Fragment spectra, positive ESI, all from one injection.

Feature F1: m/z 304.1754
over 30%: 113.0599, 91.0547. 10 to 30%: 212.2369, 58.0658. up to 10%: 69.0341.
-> Composition C14H26NO6+; not identified further. Likely class: Carboxylic acids and derivatives. (p = 1.00). Elutes at 11.3 min.
Peak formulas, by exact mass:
m/z 69.0341 C4H5O+
m/z 91.0547 C7H7+
m/z 113.0599 C6H9O2+

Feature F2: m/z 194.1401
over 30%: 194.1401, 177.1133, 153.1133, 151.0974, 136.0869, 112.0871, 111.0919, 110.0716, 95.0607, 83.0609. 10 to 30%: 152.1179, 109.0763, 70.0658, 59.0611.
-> Composition C9H16N5+; not identified further. (p = 1.00). Elutes at 11.4 min.
Peak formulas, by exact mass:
m/z 59.0611 C2H7N2+
m/z 70.0658 C4H8N+
m/z 83.0609 C4H7N2+
m/z 95.0607 C5H7N2+
m/z 109.0763 C6H9N2+
m/z 110.0716 C5H8N3+
m/z 111.0919 C6H11N2+
m/z 112.0871 C5H10N3+
m/z 136.0869 C7H10N3+
m/z 151.0974 C7H11N4+
m/z 152.1179 C8H14N3+
m/z 153.1133 C7H13N4+
m/z 194.1401 C9H16N5+ (precursor)

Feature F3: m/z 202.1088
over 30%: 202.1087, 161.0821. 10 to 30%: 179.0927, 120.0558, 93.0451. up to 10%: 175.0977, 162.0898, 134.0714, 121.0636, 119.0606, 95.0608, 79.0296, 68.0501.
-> Composition C10H12N5+; not identified further. (p = 0.99). Elutes at 11.4 min.
Peak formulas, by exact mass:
m/z 68.0501 C4H6N+
m/z 79.0296 C4H3N2+
m/z 93.0451 C5H5N2+
m/z 95.0608 C5H7N2+
m/z 119.0606 C7H7N2+
m/z 120.0558 C6H6N3+
m/z 134.0714 C7H8N3+
m/z 161.0821 C8H9N4+
m/z 175.0977 C9H11N4+
m/z 202.1087 C10H12N5+ (precursor)

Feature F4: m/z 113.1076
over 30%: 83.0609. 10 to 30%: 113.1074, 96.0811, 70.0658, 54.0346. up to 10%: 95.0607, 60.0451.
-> Likely formula C6H12N2 ([M+H]+, ion C6H13N2+). (p = 0.96). Elutes at 11.4 min.
Peak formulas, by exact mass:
m/z 54.0346 C3H4N+
m/z 70.0658 C4H8N+
m/z 83.0609 C4H7N2+
m/z 96.0811 C6H10N+
m/z 113.1074 C6H13N2+ (precursor)

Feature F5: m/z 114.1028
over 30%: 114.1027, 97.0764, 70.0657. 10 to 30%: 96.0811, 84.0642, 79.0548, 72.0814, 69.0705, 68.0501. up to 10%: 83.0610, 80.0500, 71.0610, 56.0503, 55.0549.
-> Composition C5H12N3+; not identified further. (p = 0.99). Elutes at 11.4 min.
Peak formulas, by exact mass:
m/z 55.0549 C4H7+
m/z 56.0503 C3H6N+
m/z 68.0501 C4H6N+
m/z 70.0657 C4H8N+
m/z 71.0610 C3H7N2+
m/z 72.0814 C4H10N+
m/z 83.0610 C4H7N2+
m/z 97.0764 C5H9N2+
m/z 114.1027 C5H12N3+ (precursor)

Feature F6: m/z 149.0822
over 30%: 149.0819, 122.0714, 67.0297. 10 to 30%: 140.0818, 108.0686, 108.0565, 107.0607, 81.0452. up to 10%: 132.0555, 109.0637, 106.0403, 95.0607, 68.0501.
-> Composition C7H9N4+; not identified further. (p = 1.00). Elutes at 11.6 min.
Peak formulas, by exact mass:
m/z 67.0297 C3H3N2+
m/z 68.0501 C4H6N+
m/z 81.0452 C4H5N2+
m/z 95.0607 C5H7N2+
m/z 106.0403 C5H4N3+
m/z 107.0607 C6H7N2+
m/z 108.0565 C5H6N3+
m/z 108.0686 C6H8N2+•
m/z 122.0714 C6H8N3+
m/z 132.0555 C7H6N3+
m/z 149.0819 C7H9N4+ (precursor)

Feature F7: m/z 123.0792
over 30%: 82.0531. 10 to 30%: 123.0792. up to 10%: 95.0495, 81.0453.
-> No annotation. Elutes at 11.6 min.

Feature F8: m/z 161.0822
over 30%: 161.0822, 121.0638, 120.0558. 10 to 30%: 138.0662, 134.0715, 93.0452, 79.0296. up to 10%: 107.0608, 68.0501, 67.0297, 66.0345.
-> Composition C8H9N4+; not identified further. (p = 1.00). Elutes at 11.6 min.
Peak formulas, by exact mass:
m/z 66.0345 C4H4N+
m/z 67.0297 C3H3N2+
m/z 68.0501 C4H6N+
m/z 79.0296 C4H3N2+
m/z 93.0452 C5H5N2+
m/z 107.0608 C6H7N2+
m/z 120.0558 C6H6N3+
m/z 121.0638 C6H7N3+•
m/z 134.0715 C7H8N3+
m/z 161.0822 C8H9N4+ (precursor)

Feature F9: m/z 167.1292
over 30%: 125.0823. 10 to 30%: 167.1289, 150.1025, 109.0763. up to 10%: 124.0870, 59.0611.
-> Likely formula C8H14N4 ([M+H]+, ion C8H15N4+). (p = 0.89). Elutes at 11.7 min.
Peak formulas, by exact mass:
m/z 59.0611 C2H7N2+
m/z 109.0763 C6H9N2+
m/z 124.0870 C6H10N3+
m/z 125.0823 C5H9N4+
m/z 150.1025 C8H12N3+
m/z 167.1289 C8H15N4+ (precursor)

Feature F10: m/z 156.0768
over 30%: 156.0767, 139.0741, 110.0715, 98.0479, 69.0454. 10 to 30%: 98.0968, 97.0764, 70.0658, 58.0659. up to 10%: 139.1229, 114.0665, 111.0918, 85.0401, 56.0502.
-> Likely formula C6H9N3O2 ([M+H]+, ion C6H10N3O2+). (p = 0.85). Elutes at 11.7 min.
Peak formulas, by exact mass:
m/z 56.0502 C3H6N+
m/z 58.0659 C3H8N+
m/z 69.0454 C3H5N2+
m/z 70.0658 C4H8N+
m/z 85.0401 C3H5N2O+
m/z 97.0764 C5H9N2+
m/z 110.0715 C5H8N3+
m/z 114.0665 C4H8N3O+
m/z 139.0741 C6H9N3O+•
m/z 156.0767 C6H10N3O2+ (precursor)
Structure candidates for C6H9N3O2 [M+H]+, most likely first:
13% histidine, NC(Cc1c[nH]cn1)C(=O)O
7% 3-(1-Pyrazolyl)-alanine, NC(Cn1cccn1)C(=O)O
7% 2-(pyrazol-1-ylamino)propanoic acid, CC(Nn1cccn1)C(=O)O
73% other

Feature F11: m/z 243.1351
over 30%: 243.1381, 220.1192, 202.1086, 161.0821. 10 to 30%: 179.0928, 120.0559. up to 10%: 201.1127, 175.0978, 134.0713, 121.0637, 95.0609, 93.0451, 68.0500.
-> Composition C12H15N6+; not identified further. Another ion of the same compound would help confirm this. (p = 0.97). Elutes at 11.7 min.
Peak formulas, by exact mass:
m/z 68.0500 C4H6N+
m/z 93.0451 C5H5N2+
m/z 95.0609 C5H7N2+
m/z 120.0559 C6H6N3+
m/z 134.0713 C7H8N3+
m/z 161.0821 C8H9N4+
m/z 175.0978 C9H11N4+
m/z 202.1086 C10H12N5+
m/z 243.1381 C12H15N6+ (precursor)

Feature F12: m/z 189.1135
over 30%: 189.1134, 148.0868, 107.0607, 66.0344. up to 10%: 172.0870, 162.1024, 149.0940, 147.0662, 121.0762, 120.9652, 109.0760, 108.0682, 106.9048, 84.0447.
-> Composition C10H13N4+; not identified further. (p = 0.99). Elutes at 11.8 min.
Peak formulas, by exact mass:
m/z 66.0344 C4H4N+
m/z 107.0607 C6H7N2+
m/z 109.0760 C6H9N2+
m/z 121.0762 C7H9N2+
m/z 147.0662 C7H7N4+
m/z 148.0868 C8H10N3+
m/z 162.1024 C9H12N3+
m/z 172.0870 C10H10N3+
m/z 189.1134 C10H13N4+ (precursor)

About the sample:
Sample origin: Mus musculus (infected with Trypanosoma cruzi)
MS platform: Q Exactive
Method: polar C18, positive mode, Q Exactive
Extract: methanol (100%)
Material: blood plasma
Health: acute Chagas disease
Latitude and longitude as deposited: 35.19 N, 97.44 W
Treatment: benznidazole
Title: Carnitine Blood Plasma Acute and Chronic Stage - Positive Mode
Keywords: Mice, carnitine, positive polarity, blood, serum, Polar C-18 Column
